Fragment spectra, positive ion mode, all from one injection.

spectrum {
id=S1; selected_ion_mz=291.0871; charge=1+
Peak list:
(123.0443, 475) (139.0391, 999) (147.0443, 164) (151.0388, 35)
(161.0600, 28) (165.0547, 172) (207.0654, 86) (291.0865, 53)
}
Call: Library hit: epicatechin; C15H14O6; [M+H]+; Oc1cc(O)c2c(c1)OC(c1ccc(O)c(O)c1)C(O)C2. Alternative with the same formula: 3`,4,4`,5,7-Pentahydroxyflavan (Oc1cc(O)c2c(c1)OC(c1ccc(O)c(O)c1)CC2O). Belongs to Flavonoids. It comes off at 9.0 min.
Peak formulas, by exact mass: 123.0443 = C7H7O2+ loss of C8H8O4 | 139.0391 = C7H7O3+ loss of C8H8O3 | 147.0443 = C9H7O2+ loss of C6H8O4 | 151.0388 = C8H7O3+ loss of C7H8O3 | 161.0600 = C10H9O2+ loss of C5H6O4 | 165.0547 = C9H9O3+ loss of C6H6O3 | 207.0654 = C11H11O4+ loss of C4H4O2 | 291.0865 = C15H15O6+ precursor

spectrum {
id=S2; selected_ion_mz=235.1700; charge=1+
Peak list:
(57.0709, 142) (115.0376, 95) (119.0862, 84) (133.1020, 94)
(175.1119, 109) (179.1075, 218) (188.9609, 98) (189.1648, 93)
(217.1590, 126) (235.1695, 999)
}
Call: Composition C15H23O2+; not identified further. Likely class: Prenol lipids. (p = 1.00). It comes off at 8.6 min.
Peak formulas, by exact mass: 57.0709 = C4H9+ loss of C11H14O2 | 119.0862 = C9H11+ loss of C6H12O2 | 133.1020 = C10H13+ loss of C5H10O2 | 175.1119 = C12H15O+ loss of C3H8O | 179.1075 = C11H15O2+ loss of C4H8 | 189.1648 = C14H21+ loss of CH2O2 | 217.1590 = C15H21O+ loss of H2O | 235.1695 = C15H23O2+ precursor

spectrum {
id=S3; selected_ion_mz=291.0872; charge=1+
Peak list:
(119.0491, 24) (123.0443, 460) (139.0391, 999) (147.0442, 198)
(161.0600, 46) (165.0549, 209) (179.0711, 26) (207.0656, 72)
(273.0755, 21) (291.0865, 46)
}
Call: epicatechin, C15H14O6, [M+H]+, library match (level 2). SMILES Oc1cc(O)cc2c1CC(O)C(c1ccc(O)c(O)c1)O2 The isomer 3`,4,4`,5,7-Pentahydroxyflavan (Oc1cc(O)c2c(c1)OC(c1ccc(O)c(O)c1)CC2O) fits about as well. Belongs to Phenylpropanoids and polyketides > Flavonoids. It comes off at 8.8 min.
Peak formulas, by exact mass: 119.0491 = C8H7O+ loss of C7H8O5 | 123.0443 = C7H7O2+ loss of C8H8O4 | 139.0391 = C7H7O3+ loss of C8H8O3 | 147.0442 = C9H7O2+ loss of C6H8O4 | 161.0600 = C10H9O2+ loss of C5H6O4 | 165.0549 = C9H9O3+ loss of C6H6O3 | 179.0711 = C10H11O3+ loss of C5H4O3 | 207.0656 = C11H11O4+ loss of C4H4O2 | 273.0755 = C15H13O5+ loss of H2O | 291.0865 = C15H15O6+ precursor

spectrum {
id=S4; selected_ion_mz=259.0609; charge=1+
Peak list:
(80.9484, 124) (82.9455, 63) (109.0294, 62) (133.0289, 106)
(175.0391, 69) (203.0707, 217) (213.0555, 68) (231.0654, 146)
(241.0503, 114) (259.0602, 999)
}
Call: Composition C14H11O5+; not identified further. (p = 0.97). It comes off at 8.9 min.
Peak formulas, by exact mass: 109.0294 = C6H5O2+ loss of C8H6O3 | 133.0289 = C8H5O2+ loss of C6H6O3 | 175.0391 = C10H7O3+ loss of C4H4O2 | 203.0707 = C12H11O3+ loss of C2O2 | 213.0555 = C13H9O3+ loss of CH2O2 | 231.0654 = C13H11O4+ loss of CO | 241.0503 = C14H9O4+ loss of H2O | 259.0602 = C14H11O5+ precursor

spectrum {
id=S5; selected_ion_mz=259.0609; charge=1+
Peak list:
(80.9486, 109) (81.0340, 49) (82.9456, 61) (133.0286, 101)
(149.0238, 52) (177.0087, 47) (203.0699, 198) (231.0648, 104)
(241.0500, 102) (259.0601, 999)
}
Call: Composition C14H11O5+; not identified further. (p = 0.97). It comes off at 8.7 min.
Peak formulas, by exact mass: 81.0340 = C5H5O+ loss of C9H6O4 | 133.0286 = C8H5O2+ loss of C6H6O3 | 149.0238 = C8H5O3+ loss of C6H6O2 | 203.0699 = C12H11O3+ loss of C2O2 | 231.0648 = C13H11O4+ loss of CO | 241.0500 = C14H9O4+ loss of H2O | 259.0601 = C14H11O5+ precursor

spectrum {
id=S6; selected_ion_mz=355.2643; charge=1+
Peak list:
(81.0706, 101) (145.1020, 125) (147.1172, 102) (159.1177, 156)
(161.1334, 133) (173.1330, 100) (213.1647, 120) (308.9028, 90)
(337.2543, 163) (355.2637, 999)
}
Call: Composition C24H35O2+; not identified further. Likely class: Steroids and steroid derivatives. (p = 0.99). It comes off at 8.7 min.
Peak formulas, by exact mass: 81.0706 = C6H9+ | 145.1020 = C11H13+ | 147.1172 = C11H15+ | 159.1177 = C12H15+ loss of C12H20O2 | 161.1334 = C12H17+ loss of C12H18O2 | 173.1330 = C13H17+ loss of C11H18O2 | 213.1647 = C16H21+ loss of C8H14O2 | 337.2543 = C24H33O+ loss of H2O | 355.2637 = C24H35O2+ precursor

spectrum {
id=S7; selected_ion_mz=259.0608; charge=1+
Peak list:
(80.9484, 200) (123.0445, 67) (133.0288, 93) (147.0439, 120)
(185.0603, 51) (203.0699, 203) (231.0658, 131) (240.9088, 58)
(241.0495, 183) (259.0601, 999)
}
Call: Composition C14H11O5+; not identified further. (p = 0.97). It comes off at 9.1 min.
Peak formulas, by exact mass: 123.0445 = C7H7O2+ loss of C7H4O3 | 133.0288 = C8H5O2+ loss of C6H6O3 | 147.0439 = C9H7O2+ loss of C5H4O3 | 185.0603 = C12H9O2+ loss of C2H2O3 | 203.0699 = C12H11O3+ loss of C2O2 | 231.0658 = C13H11O4+ loss of CO | 241.0495 = C14H9O4+ loss of H2O | 259.0601 = C14H11O5+ precursor

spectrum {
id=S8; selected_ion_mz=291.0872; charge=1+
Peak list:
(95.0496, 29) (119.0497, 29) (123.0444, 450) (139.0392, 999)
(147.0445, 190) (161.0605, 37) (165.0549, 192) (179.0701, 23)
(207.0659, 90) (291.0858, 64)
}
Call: Neutral formula C15H14O6 ([M+H]+); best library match epicatechin, SMILES Oc1cc(O)c2c(c1)OC(c1ccc(O)c(O)c1)C(O)C2. The spectrum does not separate it from 3`,4,4`,5,7-Pentahydroxyflavan (Oc1cc(O)c2c(c1)OC(c1ccc(O)c(O)c1)CC2O). Compound class: Flavonoids. It comes off at 8.7 min.
Peak formulas, by exact mass: 95.0496 = C6H7O+ loss of C9H8O5 | 119.0497 = C8H7O+ loss of C7H8O5 | 123.0444 = C7H7O2+ loss of C8H8O4 | 139.0392 = C7H7O3+ loss of C8H8O3 | 147.0445 = C9H7O2+ loss of C6H8O4 | 161.0605 = C10H9O2+ loss of C5H6O4 | 165.0549 = C9H9O3+ loss of C6H6O3 | 179.0701 = C10H11O3+ loss of C5H4O3 | 207.0659 = C11H11O4+ loss of C4H4O2 | 291.0858 = C15H15O6+ precursor

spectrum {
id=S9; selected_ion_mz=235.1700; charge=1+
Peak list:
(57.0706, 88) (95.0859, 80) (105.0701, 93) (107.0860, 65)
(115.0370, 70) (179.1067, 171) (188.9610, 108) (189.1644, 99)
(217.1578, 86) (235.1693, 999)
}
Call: Composition C15H23O2+; not identified further. (p = 0.99). It comes off at 9.1 min.
Peak formulas, by exact mass: 57.0706 = C4H9+ loss of C11H14O2 | 95.0859 = C7H11+ loss of C8H12O2 | 105.0701 = C8H9+ loss of C7H14O2 | 107.0860 = C8H11+ loss of C7H12O2 | 179.1067 = C11H15O2+ loss of C4H8 | 189.1644 = C14H21+ loss of CH2O2 | 235.1693 = C15H23O2+ precursor

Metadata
MS platform: Q Exactive
Run type: blank
Project: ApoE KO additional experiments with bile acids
Tags: Fecal, Mice, Bile acids
Accession: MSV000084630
